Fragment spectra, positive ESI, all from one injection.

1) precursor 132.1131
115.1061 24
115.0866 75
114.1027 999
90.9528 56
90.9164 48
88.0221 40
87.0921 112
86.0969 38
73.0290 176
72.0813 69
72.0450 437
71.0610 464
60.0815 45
Ion formula C5H14N3O+; adduct and structure open. (p = 1.00). tR 21.4 min.
Annotated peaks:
- 115.0866 = C5H11N2O+ (loss of NH3)
- 114.1027 = C5H12N3+ (loss of H2O)
- 87.0921 = C4H11N2+ (loss of CH3NO)
- 72.0813 = C4H10N+ (loss of CH4N2O)
- 72.0450 = C3H6NO+ (loss of C2H8N2)
- 71.0610 = C3H7N2+ (loss of C2H7NO)
- 60.0815 = C3H10N+ (loss of C2H4N2O)

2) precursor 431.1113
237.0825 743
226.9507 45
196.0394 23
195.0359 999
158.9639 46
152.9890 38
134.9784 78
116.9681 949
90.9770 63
No confident match or formula. tR 21.6 min.

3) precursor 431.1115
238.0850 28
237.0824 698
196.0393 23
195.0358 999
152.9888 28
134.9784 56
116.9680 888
Not annotated. tR 20.7 min.

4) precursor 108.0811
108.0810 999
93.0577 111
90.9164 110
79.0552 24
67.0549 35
Ion formula C7H10N+; adduct and structure open. (p = 0.98). tR 21.6 min.
Annotated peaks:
- 108.0810 = precursor
- 93.0577 = C6H7N+•
- 79.0552 = C6H7+ (loss of CH3N)
- 67.0549 = C5H7+ (loss of C2H3N)

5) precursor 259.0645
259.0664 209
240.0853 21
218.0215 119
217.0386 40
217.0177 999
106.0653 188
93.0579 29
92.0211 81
Ion C12H11N4OS+; neutral C12H10N4OS, RDBE 10; structure open. tR 20.0 min.
Annotated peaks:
- 259.0664 = precursor
- 217.0177 = C9H5N4OS+ (loss of C3H6)
- 106.0653 = C7H8N+ (loss of C5H3N3OS)

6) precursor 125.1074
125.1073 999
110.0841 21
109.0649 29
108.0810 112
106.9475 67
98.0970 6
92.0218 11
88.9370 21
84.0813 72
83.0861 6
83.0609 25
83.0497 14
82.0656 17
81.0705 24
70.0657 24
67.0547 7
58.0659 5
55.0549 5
Ion formula C7H13N2+; adduct and structure open. (p = 0.97). tR 20.6 min.
Annotated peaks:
- 125.1073 = precursor
- 108.0810 = C7H10N+ (loss of NH3)
- 98.0970 = C6H12N+ (loss of HCN)
- 84.0813 = C5H10N+ (loss of C2H3N)
- 83.0861 = C6H11+ (loss of CH2N2)
- 83.0609 = C4H7N2+ (loss of C3H6)
- 82.0656 = C5H8N+ (loss of C2H5N)
- 81.0705 = C6H9+ (loss of CH4N2)
- 70.0657 = C4H8N+ (loss of C3H5N)
- 67.0547 = C5H7+ (loss of C2H6N2)
- 58.0659 = C3H8N+ (loss of C4H5N)
- 55.0549 = C4H7+ (loss of C3H6N2)

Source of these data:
Sample origin: Homo sapiens
Mass spectrometer: Q-Exactive MS
Study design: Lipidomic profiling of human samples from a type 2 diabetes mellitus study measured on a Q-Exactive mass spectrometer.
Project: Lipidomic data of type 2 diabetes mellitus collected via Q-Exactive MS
